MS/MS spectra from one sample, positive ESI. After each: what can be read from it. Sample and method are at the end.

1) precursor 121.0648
strong (>30%): 93.0699 [C7H9+ (loss of CO)] 121.0647 [C8H9O+ precursor]
medium (5-30%): 91.0542 [C7H7+ (loss of CH2O)] 95.0492 [C6H7O+ (loss of C2H2)] 103.0542 [C8H7+ (loss of H2O)] 105.0699
weak (<5%): 53.0388 [C4H5+ (loss of C4H4O)] 79.0543 [C6H7+ (loss of C2H2O)] 104.9482 105.0447 106.9637 119.0855
What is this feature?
Composition C8H9O+; not identified further. May be an in-source fragment. Eluted at 807 s.

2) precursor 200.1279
strong (>30%): 121.0645 [C8H9O+ (loss of C2H9NO2)] 200.1277 [C10H18NO3+ precursor]
medium (5-30%): 74.0964 75.0998 80.0575 87.9294 89.0597 [C4H9O2+ (loss of C6H9NO)] 95.0495 [C6H7O+ (loss of C4H11NO2)] 95.0854 [C7H11+ (loss of C3H7NO3)] 100.0758 153.9675 155.1425 165.0909 [C10H13O2+ (loss of H2O + NH3)] 172.0753 172.0966 [C8H14NO3+ (loss of C2H4)] 182.1164 183.1014 [C10H15O3+ (loss of NH3)] 186.0237
What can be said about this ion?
Composition C10H18NO3+; not identified further. Class: Phenol ethers. Eluted at 807 s.

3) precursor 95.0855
strong (>30%): 67.0543 [C5H7+ (loss of C2H4)] 95.0855 [C7H11+ precursor]
medium (5-30%): 55.0544 [C4H7+ (loss of C3H4)] 93.0699
weak (<5%): 53.0388 [C4H5+ (loss of C3H6)] 65.0387 [C5H5+ (loss of C2H6)]
Best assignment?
Composition C7H11+; not identified further. Eluted at 807 s.

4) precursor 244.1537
strong (>30%): 89.0597 [C4H9O2+ (loss of C8H13NO2)] 121.0647 [C8H9O+ (loss of C4H13NO3)] 165.0909 [C10H13O2+ (loss of C2H9NO2)]
medium (5-30%): 93.0700 [C7H9+ (loss of C5H13NO4)] 130.1228 133.0860 [C6H13O3+ (loss of C6H9NO)] 139.0755 [C8H11O2+ (loss of C4H11NO2)] 163.1111 [C11H15O+ (loss of CH7NO3)] 209.1172 [C12H17O3+ (loss of H2O + NH3)] 212.1070 216.1014 226.0860 226.1225 226.2169 227.0699 227.1277 [C12H19O4+ (loss of NH3)] 239.8213 244.1537 [C12H22NO4+ precursor]
Which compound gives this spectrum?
Composition C12H22NO4+; not identified further. Class: Phenol ethers. Eluted at 808 s.

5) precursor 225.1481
strong (>30%): 99.0441 [C5H7O2+ (loss of C8H14O)] 109.1013 [C8H13+ (loss of C5H8O3)] 121.1013 [C9H13+ (loss of C4H8O3)] 123.0802 [C8H11O+ (loss of C5H10O2)] 137.0963 [C9H13O+ (loss of C4H8O2)] 139.1118 [C9H15O+ (loss of C4H6O2)] 147.1164 [C11H15+ (loss of C2H6O3)] 149.0961 [C10H13O+ (loss of C3H8O2)] 165.0906 [C10H13O2+ (loss of C3H8O)] 165.1272 [C11H17O+ (loss of C2H4O2)] 179.1069 [C11H15O2+ (loss of C2H6O)] 189.1274 [C13H17O+ (loss of 2 H2O)] 207.1014 207.1381 [C13H19O2+ (loss of H2O)] 225.1480 [C13H21O3+ precursor]
medium (5-30%): 69.0336 [C4H5O+ (loss of C9H16O2)] 87.0441 [C4H7O2+ (loss of C9H14O)] 167.1067 [C10H15O2+ (loss of C3H6O)]
Best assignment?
C13H21O3+; most likely C13H20O3 as [M+H]+. No structure assigned. Eluted at 810 s.

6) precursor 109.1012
strong (>30%): 67.0543 [C5H7+ (loss of C3H6)] 81.0699 [C6H9+ (loss of C2H4)] 109.1012 [C8H13+ precursor]
medium (5-30%): 79.0543 [C6H7+ (loss of C2H6)] 91.0543 94.0413
weak (<5%): 55.0544 [C4H7+ (loss of C4H6)] 69.0699 [C5H9+ (loss of C3H4)] 107.0490 107.0856
Annotation?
Composition C8H13+; not identified further. Eluted at 811 s.

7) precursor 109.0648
strong (>30%): 67.0543 [C5H7+ (loss of C2H2O)] 81.0699 [C6H9+ (loss of CO)] 109.0648 [C7H9O+ precursor]
medium (5-30%): 79.0542 [C6H7+ (loss of CH2O)] 94.0413 [C6H6O+•]
weak (<5%): 55.0544 [C4H7+ (loss of C3H2O)] 91.0542 [C7H7+ (loss of H2O)] 107.0854
What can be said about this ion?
Composition C7H9O+; not identified further. Eluted at 812 s.

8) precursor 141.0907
strong (>30%): 95.0855 [C7H11+ (loss of CH2O2)] 123.0804 [C8H11O+ (loss of H2O)] 141.0910 [C8H13O2+ precursor]
medium (5-30%): 55.0544 [C4H7+ (loss of C4H6O2)] 67.0542 [C5H7+ (loss of C3H6O2)] 81.0700 [C6H9+ (loss of C2H4O2)] 85.0282 [C4H5O2+ (loss of C4H8)] 95.0492 [C6H7O+ (loss of C2H6O)] 99.0805 [C6H11O+ (loss of C2H2O)] 127.0153
weak (<5%): 57.0699 [C4H9+ (loss of C4H4O2)] 93.0699 [C7H9+ (loss of CH4O2)] 99.0443 [C5H7O2+ (loss of C3H6)] 113.0961 [C7H13O+ (loss of CO)]
Annotation?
Composition C8H13O2+; not identified further. Eluted at 812 s.

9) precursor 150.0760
strong (>30%): 86.0601 [C4H8NO+ (loss of CH2O2 + H2O)] 104.0706 [C4H10NO2+ (loss of CH2O2)] 132.0655 [C5H10NO3+ (loss of H2O)]
medium (5-30%): 56.0496 [C3H6N+ (loss of C2H6O4)] 57.0337 [C3H5O+ (loss of C2H7NO3)] 105.0336 105.0699 122.0680 122.0812 [C4H12NO3+ (loss of CO)] 122.0964 132.0526 132.0889
weak (<5%): 91.0543 122.0601
What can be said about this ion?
C5H12NO4+; most likely C5H11NO4 as [M+H]+. No structure assigned. Class: Carboxylic acids and derivatives. Eluted at 813 s.
Chance of each structure for C5H11NO4 [M+H]+: N-[1,3-dihydroxy-2-(hydroxymethyl)propan-2-yl]formamide, O=CNC(CO)(CO)CO: 0.48 | N-(2,3,4-trihydroxybutyl)formamide, O=CNCC(O)C(O)CO: 0.10 | other: 0.42

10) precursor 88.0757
strong (>30%): 88.0757 [C4H10NO+ precursor]
medium (5-30%): 70.0651 [C4H8N+ (loss of H2O)]
weak (<5%): 58.0653 [C3H8N+ (loss of CH2O)] 60.0809 [C3H10N+ (loss of CO)]
Which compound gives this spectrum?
C4H10NO+; most likely C4H9NO as [M+H]+. No structure assigned. Eluted at 814 s.
Chance of each structure for C4H9NO [M+H]+: Morpholine, C1COCCN1: 0.22 | 2-(1-Aziridinyl)ethanol, OCCN1CC1: 0.06 | other: 0.72

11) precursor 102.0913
strong (>30%): 74.0964 [C4H12N+ (loss of CO)] 102.0914 [C5H12NO+ precursor]
medium (5-30%): 58.0653 [C3H8N+ (loss of C2H4O)] 72.0808 [C4H10N+ (loss of CH2O)] 74.0600 [C3H8NO+ (loss of C2H4)]
weak (<5%): 56.0497 [C3H6N+ (loss of C2H6O)] 57.0700 [C4H9+ (loss of CH3NO)] 60.0445 [C2H6NO+ (loss of C3H6)] 85.0285
Which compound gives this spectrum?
Composition C5H12NO+; not identified further. Eluted at 815 s.

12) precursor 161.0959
strong (>30%): 133.0648 [C9H9O+ (loss of C2H4)] 161.0960 [C11H13O+ precursor]
medium (5-30%): 105.0699 [C8H9+ (loss of C3H4O)] 119.0855 [C9H11+ (loss of C2H2O)] 133.1011 [C10H13+ (loss of CO)]
weak (<5%): 69.0700 [C5H9+ (loss of C6H4O)] 91.0542 [C7H7+ (loss of C4H6O)] 101.0595 129.0546 132.9586 143.0857 [C11H11+ (loss of H2O)] 146.0725 146.9742
Identity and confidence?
Composition C11H13O+; not identified further. Eluted at 815 s.

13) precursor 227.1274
strong (>30%): 121.0647 [C8H9O+ (loss of C4H10O3)]
medium (5-30%): 83.0490 [C5H7O+ (loss of C7H12O3)] 89.0597 [C4H9O2+ (loss of C8H10O2)] 90.9766 93.0699 [C7H9+ (loss of C5H10O4)] 107.0854 [C8H11+ (loss of C4H8O4)] 121.1011 [C9H13+ (loss of C3H6O4)] 139.0751 [C8H11O2+ (loss of C4H8O2)] 163.1115 [C11H15O+ (loss of CH2O2 + H2O)] 165.0911 [C10H13O2+ (loss of C2H6O2)] 167.1065 [C10H15O2+ (loss of C2H4O2)] 181.1221 [C11H17O2+ (loss of CH2O2)] 185.0960 191.1064 [C12H15O2+ (loss of 2 H2O)] 195.1207 199.1118 209.1167 [C12H17O3+ (loss of H2O)] 227.1260 [C12H19O4+ precursor]
Which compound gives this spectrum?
Composition C12H19O4+; not identified further. Eluted at 816 s.

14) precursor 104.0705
strong (>30%): 56.0497 [C3H6N+ (loss of CH4O2)]
medium (5-30%): 57.0336 [C3H5O+ (loss of CH5NO)] 58.0652 [C3H8N+ (loss of CH2O2)] 72.0444 [C3H6NO+ (loss of CH4O)] 74.0600 [C3H8NO+ (loss of CH2O)] 86.0601 [C4H8NO+ (loss of H2O)] 104.0706 [C4H10NO2+ precursor]
What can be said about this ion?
Composition C4H10NO2+; not identified further. May be an in-source fragment. Eluted at 817 s.

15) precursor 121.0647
strong (>30%): 93.0699 [C7H9+ (loss of CO)] 121.0647 [C8H9O+ precursor]
medium (5-30%): 91.0543 [C7H7+ (loss of CH2O)] 95.0491 [C6H7O+ (loss of C2H2)] 103.0543 [C8H7+ (loss of H2O)] 104.9482 105.0699
weak (<5%): 53.0388 [C4H5+ (loss of C4H4O)] 79.0543 [C6H7+ (loss of C2H2O)] 105.0447 106.9637
Identity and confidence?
Composition C8H9O+; not identified further. Eluted at 818 s.

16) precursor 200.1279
strong (>30%): 121.0647 [C8H9O+ (loss of C2H9NO2)] 200.1278 [C10H18NO3+ precursor]
medium (5-30%): 74.0965 76.9166 89.0597 [C4H9O2+ (loss of C6H9NO)] 95.0492 [C6H7O+ (loss of C4H11NO2)] 126.0915 154.0862 [C8H12NO2+ (loss of C2H6O)] 171.0020 172.0760 172.0970 [C8H14NO3+ (loss of C2H4)] 172.1693 182.0285 183.1015 [C10H15O3+ (loss of NH3)] 186.0241
Identity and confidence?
Composition C10H18NO3+; not identified further. Class: Phenol ethers. Eluted at 818 s.

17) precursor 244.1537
strong (>30%): 89.0597 [C4H9O2+ (loss of C8H13NO2)] 121.0647 [C8H9O+ (loss of C4H13NO3)] 165.0910 [C10H13O2+ (loss of C2H9NO2)]
medium (5-30%): 54.9620 87.9442 126.0914 126.8446 139.0755 [C8H11O2+ (loss of C4H11NO2)] 170.0596 194.1173 [C11H16NO2+ (loss of CH6O2)] 198.0910 211.9438 226.0861 227.1278 [C12H19O4+ (loss of NH3)] 230.0806
Annotation?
Composition C12H22NO4+; not identified further. Eluted at 819 s.

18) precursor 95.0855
strong (>30%): 67.0543 [C5H7+ (loss of C2H4)] 95.0855 [C7H11+ precursor]
medium (5-30%): 55.0544 [C4H7+ (loss of C3H4)] 65.0386 [C5H5+ (loss of C2H6)] 93.0699
weak (<5%): 53.0388 [C4H5+ (loss of C3H6)]
Identity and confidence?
Composition C7H11+; not identified further. May be an in-source fragment. Eluted at 820 s.

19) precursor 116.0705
strong (>30%): 56.0497 [C3H6N+ (loss of C2H4O2)] 84.0444 [C4H6NO+ (loss of CH4O)] 88.0757 [C4H10NO+ (loss of CO)] 116.0706 [C5H10NO2+ precursor]
medium (5-30%): 60.0445 [C2H6NO+ (loss of C3H4O)] 70.0652 [C4H8N+ (loss of CH2O2)] 71.0492 [C4H7O+ (loss of CH3NO)] 72.0808 [C4H10N+ (loss of CO2)] 74.0601 [C3H8NO+ (loss of C2H2O)] 74.0964 98.0599 [C5H8NO+ (loss of H2O)] 99.0442 [C5H7O2+ (loss of NH3)]
Annotation?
Composition C5H10NO2+; not identified further. Eluted at 821 s.

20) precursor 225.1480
strong (>30%): 141.0910 [C8H13O2+ (loss of C5H8O)] 169.0858 [C9H13O3+ (loss of C4H8)] 207.1379 [C13H19O2+ (loss of H2O)]
medium (5-30%): 99.0440 [C5H7O2+ (loss of C8H14O)] 107.0857 [C8H11+ (loss of C5H10O3)] 109.0648 [C7H9O+ (loss of C6H12O2)] 121.1011 [C9H13+ (loss of C4H8O3)] 123.0803 [C8H11O+ (loss of C5H10O2)] 147.1166 [C11H15+ (loss of C2H6O3)] 149.0961 [C10H13O+ (loss of C3H8O2)] 151.0754 [C9H11O2+ (loss of C4H10O)] 161.1322 [C12H17+ (loss of CH2O2 + H2O)] 165.0911 [C10H13O2+ (loss of C3H8O)] 165.1274 [C11H17O+ (loss of C2H4O2)] 179.1430 [C12H19O+ (loss of CH2O2)] 189.1274 [C13H17O+ (loss of 2 H2O)] 207.1012 225.1485 [C13H21O3+ precursor]
What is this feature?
Composition C13H21O3+; not identified further. Eluted at 823 s.

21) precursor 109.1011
strong (>30%): 67.0543 [C5H7+ (loss of C3H6)] 81.0698 [C6H9+ (loss of C2H4)] 109.1012 [C8H13+ precursor]
medium (5-30%): 79.0542 [C6H7+ (loss of C2H6)] 94.0414
weak (<5%): 55.0543 [C4H7+ (loss of C4H6)] 91.0542
Which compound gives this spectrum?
Composition C8H13+; not identified further. Eluted at 823 s.

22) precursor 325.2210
strong (>30%): 89.0597 [C4H9O2+] 133.0859 [C6H13O3+ (loss of C9H20O4)]
medium (5-30%): 57.0336 [C3H5O+] 59.0493 [C3H7O+] 103.0753 [C5H11O2+] 205.9863
weak (<5%): 87.0440 [C4H7O2+]
Which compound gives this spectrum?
C15H33O7+; most likely C15H32O7 as [M+H]+. No structure assigned. Class: Organooxygen compounds. Eluted at 824 s.
Chance of each structure for C15H32O7 [M+H]+: OCCCOCCCOCCCOCCOCCOCCO (in silico): 0.13 | CC(O)COC(C)COC(C)COCCOCCOCCO (in silico): 0.07 | other: 0.80

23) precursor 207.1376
strong (>30%): 73.0648 [C4H9O+ (loss of C9H10O)] 123.0804 [C8H11O+ (loss of C5H8O)] 147.1168 [C11H15+ (loss of C2H4O2)] 149.0961 [C10H13O+ (loss of C3H6O)] 189.1274 [C13H17O+ (loss of H2O)] 207.1379 [C13H19O2+ precursor]
medium (5-30%): 105.0699 [C8H9+ (loss of C5H10O2)] 107.0855 [C8H11+ (loss of C5H8O2)] 109.0648 [C7H9O+ (loss of C6H10O)] 119.0856 [C9H11+ (loss of C4H8O2)] 121.1012 [C9H13+ (loss of C4H6O2)] 133.1013 [C10H13+ (loss of C3H6O2)] 147.0805 [C10H11O+ (loss of C3H8O)] 151.0754 [C9H11O2+ (loss of C4H8)] 161.0961 [C11H13O+ (loss of C2H6O)] 161.1324 [C12H17+ (loss of CH2O2)] 165.1273 [C11H17O+ (loss of C2H2O)] 189.0911
Identity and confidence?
Composition C13H19O2+; not identified further. Eluted at 824 s.

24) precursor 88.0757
strong (>30%): 88.0757 [C4H10NO+ precursor]
medium (5-30%): 70.0652 [C4H8N+ (loss of H2O)]
weak (<5%): 58.0653 [C3H8N+ (loss of CH2O)] 60.0809 [C3H10N+ (loss of CO)]
What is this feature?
C4H10NO+; most likely C4H9NO as [M+H]+. No structure assigned. Eluted at 825 s.
Chance of each structure for C4H9NO [M+H]+: 2-(1-Aziridinyl)ethanol, OCCN1CC1: 0.34 | (1-methylaziridin-2-yl)methanol, CN1CC1CO: 0.09 | 3-ethylaziridin-2-ol, CCC1NC1O: 0.08 | other: 0.49

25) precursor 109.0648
strong (>30%): 67.0543 [C5H7+ (loss of C2H2O)] 81.0699 [C6H9+ (loss of CO)] 109.0648 [C7H9O+ precursor]
medium (5-30%): 79.0543 [C6H7+ (loss of CH2O)] 94.0413 [C6H6O+•]
weak (<5%): 55.0545 [C4H7+ (loss of C3H2O)] 91.0542 [C7H7+ (loss of H2O)] 107.0855
Which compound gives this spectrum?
Composition C7H9O+; not identified further. Eluted at 826 s.

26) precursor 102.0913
strong (>30%): 74.0964 [C4H12N+ (loss of CO)] 102.0914 [C5H12NO+ precursor]
medium (5-30%): 58.0653 [C3H8N+ (loss of C2H4O)] 72.0807 [C4H10N+ (loss of CH2O)] 74.0601 [C3H8NO+ (loss of C2H4)]
weak (<5%): 56.0496 [C3H6N+ (loss of C2H6O)] 57.0700 [C4H9+ (loss of CH3NO)] 60.0444 [C2H6NO+ (loss of C3H6)] 84.0809 [C5H10N+ (loss of H2O)] 85.0283
Identity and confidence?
Composition C5H12NO+; not identified further. Eluted at 827 s.

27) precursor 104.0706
strong (>30%): 56.0496 [C3H6N+ (loss of CH4O2)]
medium (5-30%): 57.0336 [C3H5O+ (loss of CH5NO)] 58.0653 [C3H8N+ (loss of CH2O2)] 72.0443 [C3H6NO+ (loss of CH4O)] 74.0600 [C3H8NO+ (loss of CH2O)] 86.0600 [C4H8NO+ (loss of H2O)] 104.0706 [C4H10NO2+ precursor]
Which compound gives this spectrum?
Composition C4H10NO2+; not identified further. Eluted at 828 s.

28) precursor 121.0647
strong (>30%): 93.0699 [C7H9+ (loss of CO)] 121.0648 [C8H9O+ precursor]
medium (5-30%): 79.0543 [C6H7+ (loss of C2H2O)] 91.0543 [C7H7+ (loss of CH2O)] 95.0492 [C6H7O+ (loss of C2H2)] 103.0543 [C8H7+ (loss of H2O)] 104.9482 105.0448 105.0699
weak (<5%): 53.0388 [C4H5+ (loss of C4H4O)] 106.9639 119.0856
What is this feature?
Composition C8H9O+; not identified further. Eluted at 829 s.

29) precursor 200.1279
strong (>30%): 200.1284 [C10H18NO3+ precursor]
medium (5-30%): 54.9677 74.0966 89.0597 [C4H9O2+ (loss of C6H9NO)] 109.1012 [C8H13+ (loss of C2H5NO3)] 121.0649 [C8H9O+ (loss of C2H9NO2)] 139.9817 144.0888 172.0759 172.0975 [C8H14NO3+ (loss of C2H4)] 183.1019 [C10H15O3+ (loss of NH3)] 186.0238
What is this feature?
Composition C10H18NO3+; not identified further. Class: Phenol ethers. Eluted at 829 s.

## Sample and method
Instrument: Q Exactive HF
Run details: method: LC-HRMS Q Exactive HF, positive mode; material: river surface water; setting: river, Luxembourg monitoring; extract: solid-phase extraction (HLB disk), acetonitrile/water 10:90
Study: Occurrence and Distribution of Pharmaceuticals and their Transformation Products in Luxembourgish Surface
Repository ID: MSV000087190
